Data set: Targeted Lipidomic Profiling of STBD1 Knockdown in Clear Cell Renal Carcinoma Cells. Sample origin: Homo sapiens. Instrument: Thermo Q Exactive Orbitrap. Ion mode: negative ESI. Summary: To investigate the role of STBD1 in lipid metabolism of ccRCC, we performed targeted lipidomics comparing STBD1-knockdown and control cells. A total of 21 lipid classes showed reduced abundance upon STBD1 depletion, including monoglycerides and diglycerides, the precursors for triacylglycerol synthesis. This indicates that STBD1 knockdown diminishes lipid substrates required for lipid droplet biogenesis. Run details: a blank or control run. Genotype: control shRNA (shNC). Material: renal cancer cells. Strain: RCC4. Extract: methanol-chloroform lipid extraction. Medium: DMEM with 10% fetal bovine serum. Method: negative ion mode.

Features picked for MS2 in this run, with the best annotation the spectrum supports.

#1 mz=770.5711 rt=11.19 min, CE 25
770.568 284 C43H81NO8P- precursor
511.438 70 C31H59O5-
344.820 54
311.296 66 C20H39O2-
309.280 442 C20H37O2-
307.264 999 C20H35O2-
283.264 392 C18H35O2-
281.248 599 C18H33O2-
279.233 293 C18H31O2-
253.217 108 C16H29O2-
196.038 60 C5H11NO5P-
176.828 61
Assignment: Level 3: PE 38:2 | C43H82NO8P | [M-H]-. Sum composition; the individual chains are not resolved.

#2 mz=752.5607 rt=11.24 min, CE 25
752.561 165 C43H79NO7P- precursor
464.313 105 C23H47NO6P-
446.305 42 C23H45NO5P-
305.249 999 C20H33O2-
Assignment: Likely formula C43H80NO7P ([M-H]-, ion C43H79NO7P-). Class: Glycerophospholipids. Confidence 0.99.

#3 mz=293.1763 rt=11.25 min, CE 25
293.176 217 C17H25O4- precursor
236.105 999 C13H16O4-•
230.215 62
221.154 748 C14H21O2- (loss of C3H4O2)
220.147 170 C14H20O2-•
193.159 84 C13H21O- (loss of C4H4O3)
97.008 42
93.950 43
Assignment: Likely formula C17H26O4 ([M-H]-, ion C17H25O4-). Confidence 0.97.
Candidates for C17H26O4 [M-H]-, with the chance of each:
- CC(C)(C)C1=CC(O)(CCC(=O)O)C=C(C(C)(C)C)C1=O: 36%
- CCOC(=O)C1=CC(O)(C(C)(C)C)C(=O)C(C(C)(C)C)=C1: 4%
- (3,5-ditert-butyl-4-hydroxyphenyl) 3-hydroxypropanoate, CC(C)(C)c1cc(OC(=O)CCO)cc(C(C)(C)C)c1O: 4%
- none of these: 56%

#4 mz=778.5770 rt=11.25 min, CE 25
778.576 227 C45H81NO7P- precursor
499.665 54
464.315 98 C23H47NO6P-
456.419 47
446.306 46
444.167 48
331.265 999 C22H35O2-
255.233 119 C16H31O2-
253.937 52
204.199 53
160.027 43
89.065 41
Assignment: [M-H]- of PE O-40:5, C45H82NO7P. Confidence 0.95.

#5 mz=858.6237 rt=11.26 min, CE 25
798.618 365
309.281 314 C20H37O2-
307.265 257
281.249 999 C18H33O2-
266.880 96
112.984 475
Assignment: Likely formula C46H88NO8P ([M+HCOO]-, ion C47H89NO10P-). Class: Glycerophospholipids. Confidence 0.92.

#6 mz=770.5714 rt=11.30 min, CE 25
770.572 159 C43H81NO8P- precursor
309.279 69 C20H37O2-
307.300 44 C21H39O-
307.264 999 C20H35O2-
283.264 320 C18H35O2-
281.249 97 C18H33O2-
Assignment: Lipid: PE 18:0_20:2 (C43H82NO8P, [M-H]-). Double-bond positions are not determined.

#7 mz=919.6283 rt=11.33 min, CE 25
919.635 999 C49H92O13P- precursor
587.518 131 C35H72O4P-
461.063 145
419.258 179 C28H35O3-
338.952 133
337.312 258 C22H41O2-
283.265 272
271.776 118
241.011 209 C6H10O8P-
196.020 117
115.890 111
102.955 338
Assignment: Fragments are those of a phosphatidylinositol. Mass fits PI 18:0_22:1, C49H93O13P, as [M-H]-.

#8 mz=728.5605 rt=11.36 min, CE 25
728.555 252 C41H79NO7P- precursor
464.316 96 C23H47NO6P-
436.282 98 C21H43NO6P-
418.273 67 C21H41NO5P-
309.281 999 C20H37O2-
281.249 682 C18H33O2-
255.234 86 C16H31O2-
183.966 60 C2H3NO7P-
172.963 71
Assignment: Composition C41H79NO7P-; not identified further. Class: Glycerophospholipids. Confidence 1.00.

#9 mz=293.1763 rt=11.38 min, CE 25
293.177 289 C17H25O4- precursor
249.187 47 C16H25O2- (loss of CO2)
241.748 54
236.105 999 C13H16O4-•
221.154 706 C14H21O2- (loss of C3H4O2)
220.147 159 C14H20O2-•
207.801 48
193.160 54 C13H21O- (loss of C4H4O3)
184.224 44
Assignment: Likely formula C17H26O4 ([M-H]-, ion C17H25O4-). Confidence 0.98.
Candidates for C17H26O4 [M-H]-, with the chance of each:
- CC(C)(C)C1=CC(O)(CCC(=O)O)C=C(C(C)(C)C)C1=O: 36%
- CCOC(=O)C1=CC(O)(C(C)(C)C)C(=O)C(C(C)(C)C)=C1: 4%
- (3,5-ditert-butyl-4-hydroxyphenyl) 3-hydroxypropanoate, CC(C)(C)c1cc(OC(=O)CCO)cc(C(C)(C)C)c1O: 4%
- none of these: 56%

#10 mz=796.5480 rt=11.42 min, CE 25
746.805 41
728.562 579 C41H79NO7P- (loss of CHNaO2)
636.620 41
601.769 43
464.314 55 C23H47NO6P-
436.284 58
333.280 165 C22H37O2-
309.280 999 C20H37O2-
305.249 68 C20H33O2-
283.264 62 C18H35O2-
281.249 644 C18H33O2-
255.232 42
Assignment: Composition C42H80NNaO9P-; not identified further. Class: Glycerophospholipids. This ion alone may not settle the call. Confidence 0.93.

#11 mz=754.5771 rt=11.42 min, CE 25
754.572 240 C43H81NO7P- precursor
689.774 84
466.331 147 C23H49NO6P-
462.300 95 C23H45NO6P-
442.655 79
380.226 88
309.280 999 C20H37O2-
306.024 81
305.249 938 C20H33O2-
281.248 143 C18H33O2-
247.730 80
204.068 88
180.954 79 C3H2O7P-
100.014 82
79.109 65
Assignment: Likely formula C43H82NO7P ([M-H]-, ion C43H81NO7P-). Class: Glycerophospholipids. Confidence 0.93.

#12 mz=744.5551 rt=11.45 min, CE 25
744.556 187 C41H79NO8P- precursor
401.183 61
283.264 304 C18H35O2-
281.249 999 C18H33O2-
159.007 55 C2H8O6P-
Assignment: Composition C41H79NO8P-; not identified further. Class: Glycerophospholipids. Confidence 0.99.

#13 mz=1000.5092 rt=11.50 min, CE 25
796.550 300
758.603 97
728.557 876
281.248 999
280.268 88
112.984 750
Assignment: No confident match or formula.

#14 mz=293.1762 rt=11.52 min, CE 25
293.177 225 C17H25O4- precursor
249.186 46 C16H25O2- (loss of CO2)
236.105 999 C13H16O4-•
221.154 758 C14H21O2- (loss of C3H4O2)
220.146 194 C14H20O2-•
193.159 84 C13H21O- (loss of C4H4O3)
Assignment: Composition C17H25O4-; not identified further. Confidence 1.00.

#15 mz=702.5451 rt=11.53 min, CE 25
702.539 125 C39H77NO7P- precursor
661.121 48
598.777 49
464.316 76
283.264 92 C18H35O2-
255.233 999 C16H31O2-
Assignment: Likely formula C39H78NO7P ([M-H]-, ion C39H77NO7P-). Class: Glycerophospholipids. Confidence 0.97.

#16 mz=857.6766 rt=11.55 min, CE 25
797.655 999 C46H90N2O6P- (loss of C2H4O2)
168.043 232 C4H11NO4P-
78.957 81
Assignment: Level 3: SM 42:2;O2 | C47H93N2O6P | [M+HCOO]-. Only the total of carbons and double bonds is known.

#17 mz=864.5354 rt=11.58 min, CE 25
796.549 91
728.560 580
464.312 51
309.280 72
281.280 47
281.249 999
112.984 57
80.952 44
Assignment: No annotation.

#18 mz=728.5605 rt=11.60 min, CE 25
728.560 199 C41H79NO7P- precursor
464.315 77 C23H47NO6P-
309.280 91 C20H37O2-
281.249 999 C18H33O2-
Assignment: Likely formula C41H80NO7P ([M-H]-, ion C41H79NO7P-). Class: Glycerophospholipids. Confidence 0.99.
